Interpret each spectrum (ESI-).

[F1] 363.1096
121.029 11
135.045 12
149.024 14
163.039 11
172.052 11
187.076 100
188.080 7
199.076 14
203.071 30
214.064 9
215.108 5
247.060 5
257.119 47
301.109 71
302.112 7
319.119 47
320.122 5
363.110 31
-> Likely formula C18H20O8 ([M-H]-, ion C18H19O8-). Estimated probability 0.98. Collision energy 27.5.
Annotated peaks: 121.029: C7H5O2- | 135.045: C8H7O2- | 149.024: C8H5O3- | 163.039: C9H7O3- | 172.052: C11H8O2-• | 187.076: C12H11O2- | 199.076: C13H11O2- | 203.071: C12H11O3- | 215.108: C14H15O2- | 257.119: C16H17O3- | 301.109: C17H17O5- (CH2O3 lost) | 319.119: C17H19O6- (CO2 lost) | 363.110: precursor

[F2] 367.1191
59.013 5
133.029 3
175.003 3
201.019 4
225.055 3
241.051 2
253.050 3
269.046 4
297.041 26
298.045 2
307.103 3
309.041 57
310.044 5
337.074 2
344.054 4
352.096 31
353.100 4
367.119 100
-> Level 3: C21H20O6 | [M-H]- | Icaritin or isomer | c1(-c2oc3c(CC=C(C)C)c(O)cc(O)c3c(=O)c2O)ccc(OC)cc1 Could also be Glycycoumarin (COc1c(CC=C(C)C)c(O)cc2oc(=O)c(-c3ccc(O)cc3O)cc12). Collision energy 27.5.
Annotated peaks: 133.029: C8H5O2- | 225.055: C14H9O3- | 253.050: C15H9O4- | 269.046: C15H9O5- (C6H10O lost) | 297.041: C16H9O6- (C5H10 lost) | 309.041: C17H9O6- (C4H10 lost) | 352.096: C20H16O6-• | 367.119: precursor

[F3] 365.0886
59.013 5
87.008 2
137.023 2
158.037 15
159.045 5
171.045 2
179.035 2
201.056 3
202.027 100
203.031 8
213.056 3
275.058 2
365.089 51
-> 1-hydroxy-4-[(2S,3R,4S,5S,6R)-3,4,5-trihydroxy-6-(hydroxymethyl)oxan-2-yl]oxynaphthalene-2-carboxylic acid, C17H18O9, [M-H]-, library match (level 2). SMILES OC1C(Oc2cc(C(=O)O)c(O)c3ccccc23)OC(CO)C(O)C1O Isomers are not excluded. Collision energy 27.5.
Annotated peaks: 158.037: C10H6O2-• | 159.045: C10H7O2- | 171.045: C11H7O2- | 201.056: C12H9O3- | 202.027: C11H6O4-• | 213.056: C13H9O3- | 365.089: precursor

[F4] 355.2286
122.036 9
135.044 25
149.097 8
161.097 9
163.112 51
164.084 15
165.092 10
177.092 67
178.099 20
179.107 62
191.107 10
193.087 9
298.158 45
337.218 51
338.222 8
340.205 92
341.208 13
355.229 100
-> Likely formula C23H32O3 ([M-H]-, ion C23H31O3-). Estimated probability 0.99. Collision energy 27.5.
Annotated peaks: 135.044: C8H7O2- | 149.097: C10H13O- | 161.097: C11H13O- | 163.112: C11H15O- | 164.084: C10H12O2-• | 165.092: C10H13O2- | 177.092: C11H13O2- | 178.099: C11H14O2-• | 179.107: C11H15O2- | 191.107: C12H15O2- | 193.087: C11H13O3- | 298.158: C19H22O3-• | 337.218: C23H29O2- (H2O lost) | 340.205: C22H28O3-• | 355.229: precursor

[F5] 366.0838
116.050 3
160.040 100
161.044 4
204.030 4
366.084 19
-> Likely formula C16H17NO9 ([M-H]-, ion C16H16NO9-). Estimated probability 1.00. Collision energy 27.5.
Possible structures for C16H17NO9 [M-H]- (probability): Xanthurenate-8-O-glucoside, O=C(O)c1cc(O)c2cccc(OC3OC(CO)C(O)C(O)C3O)c2n1: 35% | Zeanoside B, O=C(O)c1cc(=O)[nH]c2c(OC3OC(CO)C(O)C(O)C3O)cccc12: 16% | O=C(O)c1cc(OC2OC(CO)C(O)C(O)C2O)nc2c(O)cccc12 (in silico): 3% | other: 46%
Annotated peaks: 160.040: C9H6NO2- | 366.084: precursor

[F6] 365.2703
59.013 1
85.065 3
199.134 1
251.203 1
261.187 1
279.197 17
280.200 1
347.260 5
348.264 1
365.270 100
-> The ion is C22H37O4-. Estimated probability 1.00. Collision energy 27.5.
Annotated peaks: 199.134: C11H19O3- | 261.187: C17H25O2- | 279.197: C17H27O3- (C5H10O lost) | 347.260: C22H35O3- (H2O lost) | 365.270: precursor

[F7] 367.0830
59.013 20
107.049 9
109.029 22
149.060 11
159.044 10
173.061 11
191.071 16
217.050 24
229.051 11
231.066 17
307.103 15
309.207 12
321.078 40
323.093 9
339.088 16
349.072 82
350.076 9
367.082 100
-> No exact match. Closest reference: Erysenegalensein J, CC(C)=CCc1c2c(c(O)c3c1OC1Oc4cc(O)ccc4C1(O)C3=O)C=CC(C)(C)O2 ([M-H]- 435.1449), shifted by -68.0626 (-C5H8). Ion C20H15O7-, neutral C20H16O7. The scaffold is a hypothesis. Collision energy 27.5.
Annotated peaks: 109.029: C6H5O2- | 149.060: C9H9O2- | 159.044: C10H7O2- | 173.061: C11H9O2- | 217.050: C12H9O4- | 229.051: C13H9O4- | 231.066: C13H11O4- | 321.078: C19H13O5- (CH2O2 lost) | 323.093: C19H15O5- (CO2 lost) | 339.088: C19H15O6- (CO lost) | 349.072: C20H13O6- (H2O lost) | 367.082: precursor

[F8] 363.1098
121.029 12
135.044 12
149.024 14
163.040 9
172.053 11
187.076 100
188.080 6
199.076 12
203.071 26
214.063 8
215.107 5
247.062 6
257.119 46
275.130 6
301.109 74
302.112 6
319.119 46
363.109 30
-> Likely formula C18H20O8 ([M-H]-, ion C18H19O8-). Estimated probability 0.98. Collision energy 27.5.
Annotated peaks: 121.029: C7H5O2- | 135.044: C8H7O2- | 149.024: C8H5O3- | 163.040: C9H7O3- | 172.053: C11H8O2-• | 187.076: C12H11O2- | 199.076: C13H11O2- | 203.071: C12H11O3- | 215.107: C14H15O2- | 247.062: C13H11O5- | 257.119: C16H17O3- | 275.130: C16H19O4- (C2O4 lost) | 301.109: C17H17O5- (CH2O3 lost) | 319.119: C17H19O6- (CO2 lost) | 363.109: precursor

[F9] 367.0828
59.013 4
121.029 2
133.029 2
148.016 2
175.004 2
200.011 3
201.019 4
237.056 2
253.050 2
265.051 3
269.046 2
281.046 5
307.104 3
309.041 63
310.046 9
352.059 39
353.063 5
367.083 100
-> The ion is C20H15O7-. Estimated probability 0.99. Collision energy 27.5.
Annotated peaks: 265.051: C16H9O4- | 281.046: C16H9O5- (C4H6O2 lost) | 309.041: C17H9O6- (C3H6O lost) | 352.059: C19H12O7-• | 367.083: precursor

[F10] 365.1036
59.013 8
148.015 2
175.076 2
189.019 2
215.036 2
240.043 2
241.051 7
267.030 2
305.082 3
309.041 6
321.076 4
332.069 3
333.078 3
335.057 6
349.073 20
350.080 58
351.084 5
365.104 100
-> The ion is C21H17O6-. Estimated probability 1.00. Collision energy 27.5.
Annotated peaks: 241.051: C14H9O4- | 305.082: C19H13O4- (C2H4O2 lost) | 309.041: C17H9O6- (C4H8 lost) | 321.076: C19H13O5- (C2H4O lost) | 333.078: C20H13O5- (CH4O lost) | 335.057: C19H11O6- (C2H6 lost) | 349.073: C20H13O6- (CH4 lost) | 350.080: C20H14O6-• | 365.104: precursor

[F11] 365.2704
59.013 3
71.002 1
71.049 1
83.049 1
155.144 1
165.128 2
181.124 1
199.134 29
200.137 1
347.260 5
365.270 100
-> The ion is C22H37O4-. Estimated probability 1.00. Collision energy 27.5.
Annotated peaks: 165.128: C11H17O- | 181.124: C11H17O2- | 199.134: C11H19O3- | 347.260: C22H35O3- (H2O lost) | 365.270: precursor

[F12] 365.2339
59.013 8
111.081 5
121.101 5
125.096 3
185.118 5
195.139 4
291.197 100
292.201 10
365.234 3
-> The ion is C21H33O5-. Likely class: Fatty Acyls. Estimated probability 1.00. Collision energy 27.5.
Annotated peaks: 185.118: C10H17O3- | 291.197: C18H27O3- (C3H6O2 lost) | 365.234: precursor

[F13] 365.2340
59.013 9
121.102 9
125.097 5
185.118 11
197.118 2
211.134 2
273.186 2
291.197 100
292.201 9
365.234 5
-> The ion is C21H33O5-. Estimated probability 1.00. Collision energy 27.5.
Annotated peaks: 121.102: C9H13- | 125.097: C8H13O- | 185.118: C10H17O3- | 291.197: C18H27O3- (C3H6O2 lost) | 365.234: precursor

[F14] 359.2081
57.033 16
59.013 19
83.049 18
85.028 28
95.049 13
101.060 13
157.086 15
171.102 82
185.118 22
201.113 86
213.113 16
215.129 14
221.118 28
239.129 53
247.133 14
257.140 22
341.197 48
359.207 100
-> Likely formula C18H32O7 ([M-H]-, ion C18H31O7-). Estimated probability 1.00. Collision energy 27.5.
Annotated peaks: 101.060: C5H9O2- | 157.086: C8H13O3- | 171.102: C9H15O3- | 185.118: C10H17O3- | 201.113: C10H17O4- | 213.113: C11H17O4- | 215.129: C11H19O4- | 239.129: C13H19O4- | 257.140: C13H21O5- | 341.197: C18H29O6- (H2O lost) | 359.207: precursor

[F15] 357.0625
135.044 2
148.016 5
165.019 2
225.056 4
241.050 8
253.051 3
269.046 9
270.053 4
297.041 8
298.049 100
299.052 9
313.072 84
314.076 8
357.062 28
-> Likely formula C18H14O8 ([M-H]-, ion C18H13O8-). Estimated probability 1.00. Collision energy 27.5.
Annotated peaks: 241.050: C14H9O4- | 269.046: C15H9O5- (C3H4O3 lost) | 297.041: C16H9O6- (C2H4O2 lost) | 298.049: C16H10O6-• | 313.072: C17H13O6- (CO2 lost) | 357.062: precursor

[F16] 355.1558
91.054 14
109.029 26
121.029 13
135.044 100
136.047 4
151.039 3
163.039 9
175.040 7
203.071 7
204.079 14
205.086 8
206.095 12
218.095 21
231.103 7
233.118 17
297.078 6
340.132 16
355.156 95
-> Likely formula C21H24O5 ([M-H]-, ion C21H23O5-). Estimated probability 0.99. Collision energy 27.5.
Possible structures for C21H24O5 [M-H]- (probability): Glyasperin C, COc1c(CC=C(C)C)c(O)cc2c1CC(c1ccc(O)cc1O)CO2: 25% | other: 75%
Annotated peaks: 121.029: C7H5O2- | 135.044: C8H7O2- | 163.039: C9H7O3- | 175.040: C10H7O3- | 203.071: C12H11O3- | 204.079: C12H12O3-• | 205.086: C12H13O3- | 206.095: C12H14O3-• | 218.095: C13H14O3-• | 231.103: C14H15O3- | 233.118: C14H17O3- | 297.078: C17H13O5- (C4H10 lost) | 340.132: C20H20O5-• | 355.156: precursor

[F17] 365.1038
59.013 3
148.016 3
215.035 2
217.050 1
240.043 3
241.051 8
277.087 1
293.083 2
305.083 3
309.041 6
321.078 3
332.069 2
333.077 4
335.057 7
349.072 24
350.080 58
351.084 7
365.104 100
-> The ion is C21H17O6-. Estimated probability 1.00. Collision energy 27.5.
Annotated peaks: 215.035: C12H7O4- | 241.051: C14H9O4- | 305.083: C19H13O4- (C2H4O2 lost) | 309.041: C17H9O6- (C4H8 lost) | 321.078: C19H13O5- (C2H4O lost) | 333.077: C20H13O5- (CH4O lost) | 335.057: C19H11O6- (C2H6 lost) | 349.072: C20H13O6- (CH4 lost) | 350.080: C20H14O6-• | 365.104: precursor

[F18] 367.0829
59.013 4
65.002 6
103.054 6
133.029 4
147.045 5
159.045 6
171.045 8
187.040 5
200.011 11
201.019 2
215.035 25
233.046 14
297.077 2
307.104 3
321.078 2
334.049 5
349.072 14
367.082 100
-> The ion is C20H15O7-. Estimated probability 0.99. Collision energy 27.5.
Annotated peaks: 133.029: C8H5O2- | 147.045: C9H7O2- | 159.045: C10H7O2- | 171.045: C11H7O2- | 187.040: C11H7O3- | 215.035: C12H7O4- | 233.046: C12H9O5- | 297.077: C17H13O5- (C3H2O2 lost) | 321.078: C19H13O5- (CH2O2 lost) | 334.049: C19H10O6-• | 349.072: C20H13O6- (H2O lost) | 367.082: precursor

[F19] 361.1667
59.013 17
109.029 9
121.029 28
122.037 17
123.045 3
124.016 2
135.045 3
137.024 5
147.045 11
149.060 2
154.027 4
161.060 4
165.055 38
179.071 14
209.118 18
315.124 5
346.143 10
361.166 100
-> [M-H]-, C20H26O6, COc1cc(CC(CO)C(CO)Cc2ccc(O)c(OC)c2)ccc1O, Secoisolariciresinol [level 2] A positional isomer or stereoisomer could give the same spectrum. Collision energy 27.5.
Annotated peaks: 109.029: C6H5O2- | 121.029: C7H5O2- (piece *c1ccc(O)c(OC)c1) | 122.037: C7H6O2-• | 123.045: C7H7O2- (piece *c1ccc(O)c(OC)c1) | 135.045: C8H7O2- (piece *Cc1ccc(O)c(OC)c1) | 137.024: C7H5O3- | 147.045: C9H7O2- | 149.060: C9H9O2- | 161.060: C10H9O2- | 165.055: C9H9O3- | 179.071: C10H11O3- (piece *C(CO)Cc1ccc(O)c(OC)c1) | 315.124: C18H19O5- (C2H6O lost) | 346.143: C19H22O6-• | 361.166: precursor

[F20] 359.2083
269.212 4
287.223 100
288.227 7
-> Likely formula C18H32O7 ([M-H]-, ion C18H31O7-). Estimated probability 0.96. Collision energy 27.5.
Annotated peaks: 287.223: C16H31O4- (C2O3 lost)

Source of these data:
Organism listed for the study: Ormosia hosiei
Instrument: Q Exactive
Data set: Reference metabolome of Ormosia hosiei, several tissues, redundant spectra removed
